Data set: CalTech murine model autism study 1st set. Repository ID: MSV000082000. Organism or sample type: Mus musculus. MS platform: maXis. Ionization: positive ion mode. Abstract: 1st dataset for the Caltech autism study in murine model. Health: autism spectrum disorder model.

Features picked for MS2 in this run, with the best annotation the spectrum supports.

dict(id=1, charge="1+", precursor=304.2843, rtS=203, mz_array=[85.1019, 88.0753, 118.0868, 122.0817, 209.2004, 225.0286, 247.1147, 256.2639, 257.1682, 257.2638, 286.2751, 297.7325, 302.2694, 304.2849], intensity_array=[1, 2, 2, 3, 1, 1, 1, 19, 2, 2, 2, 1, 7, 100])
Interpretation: Main product ions: 256.2639 C16H34NO+, 122.0817 C4H12NO3+, 118.0868 C5H12NO2+, 88.0753 C4H10NO+. Composition C17H38NO3+; not identified further.

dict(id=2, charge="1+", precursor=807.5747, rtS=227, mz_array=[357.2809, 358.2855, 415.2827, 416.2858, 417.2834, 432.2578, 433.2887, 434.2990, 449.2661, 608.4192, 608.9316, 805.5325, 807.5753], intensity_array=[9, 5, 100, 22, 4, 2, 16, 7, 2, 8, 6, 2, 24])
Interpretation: Composition C48H80NaO8+; not identified further.

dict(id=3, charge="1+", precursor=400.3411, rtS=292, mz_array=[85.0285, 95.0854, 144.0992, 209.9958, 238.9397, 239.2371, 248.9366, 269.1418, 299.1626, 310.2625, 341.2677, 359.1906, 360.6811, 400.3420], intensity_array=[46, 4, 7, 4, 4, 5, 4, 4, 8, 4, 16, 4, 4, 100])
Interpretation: Fragment formulas: 341.2677 C20H37O4+, 239.2371 C16H31O+, 85.0285 C4H5O2+. Composition C23H46NO4+; not identified further. Class: Fatty Acyls.

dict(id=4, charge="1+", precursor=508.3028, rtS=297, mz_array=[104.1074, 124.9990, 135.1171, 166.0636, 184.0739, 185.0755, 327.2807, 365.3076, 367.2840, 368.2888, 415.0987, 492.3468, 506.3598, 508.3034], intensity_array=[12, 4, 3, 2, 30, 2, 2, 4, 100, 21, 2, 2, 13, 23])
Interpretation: Fragments: 367.2840 C22H39O4+, 184.0739 C5H15NO4P+, 104.1074 C5H14NO+. Composition C24H47NO8P+; not identified further.

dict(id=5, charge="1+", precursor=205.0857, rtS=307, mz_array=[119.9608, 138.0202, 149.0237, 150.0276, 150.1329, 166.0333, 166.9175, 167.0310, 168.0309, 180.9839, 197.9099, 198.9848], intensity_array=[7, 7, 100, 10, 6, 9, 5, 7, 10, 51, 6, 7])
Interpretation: Composition C12H13O3+; not identified further.

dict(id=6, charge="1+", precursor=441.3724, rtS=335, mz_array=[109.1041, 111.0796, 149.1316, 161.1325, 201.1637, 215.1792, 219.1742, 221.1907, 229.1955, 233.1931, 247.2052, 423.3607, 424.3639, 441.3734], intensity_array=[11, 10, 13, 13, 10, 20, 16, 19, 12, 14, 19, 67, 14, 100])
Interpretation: Peaks explained: 423.3607 C30H47O+, 247.2052 C17H27O+, 221.1907 C15H25O+, 219.1742 C15H23O+, 215.1792 C16H23+, 161.1325 C12H17+. Composition C30H49O2+; not identified further.

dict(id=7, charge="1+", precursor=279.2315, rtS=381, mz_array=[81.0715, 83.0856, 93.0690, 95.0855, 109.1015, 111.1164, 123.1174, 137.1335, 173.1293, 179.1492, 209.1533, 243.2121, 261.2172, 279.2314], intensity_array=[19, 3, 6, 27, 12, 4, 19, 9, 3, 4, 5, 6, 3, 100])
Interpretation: Main product ions: 137.1335 C10H17+, 123.1174 C9H15+, 109.1015 C8H13+, 95.0855 C7H11+. Composition C18H31O2+; not identified further.

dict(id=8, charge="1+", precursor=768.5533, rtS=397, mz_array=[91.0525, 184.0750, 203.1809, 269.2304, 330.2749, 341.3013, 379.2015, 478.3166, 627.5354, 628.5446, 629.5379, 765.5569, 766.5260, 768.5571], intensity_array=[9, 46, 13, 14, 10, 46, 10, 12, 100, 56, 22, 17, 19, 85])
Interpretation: Peaks explained: 628.5446 C37H75NO4P+, 627.5354 C41H71O4+, 379.2015 C21H32O4P+, 203.1809 C15H23+, 184.0750 C12H10NO+. Composition C43H79NO8P+; not identified further. Class: Glycerophospholipids.

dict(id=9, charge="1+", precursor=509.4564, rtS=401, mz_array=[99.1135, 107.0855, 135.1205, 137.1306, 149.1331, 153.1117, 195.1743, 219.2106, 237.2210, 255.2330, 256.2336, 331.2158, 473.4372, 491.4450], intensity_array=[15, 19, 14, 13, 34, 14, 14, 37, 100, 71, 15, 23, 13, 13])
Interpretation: Peaks explained: 255.2330 C16H31O2+, 237.2210 C16H29O+, 219.2106 C16H27+. Composition C32H61O4+; not identified further.

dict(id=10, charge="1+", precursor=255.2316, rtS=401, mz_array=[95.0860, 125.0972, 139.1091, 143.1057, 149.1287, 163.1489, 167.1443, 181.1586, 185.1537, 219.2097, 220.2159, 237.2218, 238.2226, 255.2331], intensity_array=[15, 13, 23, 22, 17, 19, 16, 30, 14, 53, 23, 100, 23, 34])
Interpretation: Peaks explained: 237.2218 C16H29O+, 219.2097 C16H27+, 185.1537 C11H21O2+, 181.1586 C12H21O+, 125.0972 C8H13O+, 95.0860 C7H11+. Composition C16H31O2+; not identified further.

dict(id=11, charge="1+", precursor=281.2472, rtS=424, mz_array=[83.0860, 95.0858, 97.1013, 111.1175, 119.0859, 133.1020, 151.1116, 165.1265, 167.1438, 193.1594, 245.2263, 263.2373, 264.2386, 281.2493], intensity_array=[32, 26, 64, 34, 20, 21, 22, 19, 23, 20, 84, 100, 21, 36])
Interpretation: Peaks explained: 263.2373 C18H31O+, 245.2263 C18H29+, 111.1175 C8H15+, 97.1013 C7H13+, 95.0858 C7H11+, 83.0860 C6H11+. Composition C18H33O2+; not identified further.

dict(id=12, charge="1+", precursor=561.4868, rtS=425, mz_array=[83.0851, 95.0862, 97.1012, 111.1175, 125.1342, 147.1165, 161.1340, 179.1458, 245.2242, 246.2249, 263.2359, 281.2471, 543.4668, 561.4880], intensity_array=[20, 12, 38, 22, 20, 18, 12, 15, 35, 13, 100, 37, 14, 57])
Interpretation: Composition C36H65O4+; not identified further.
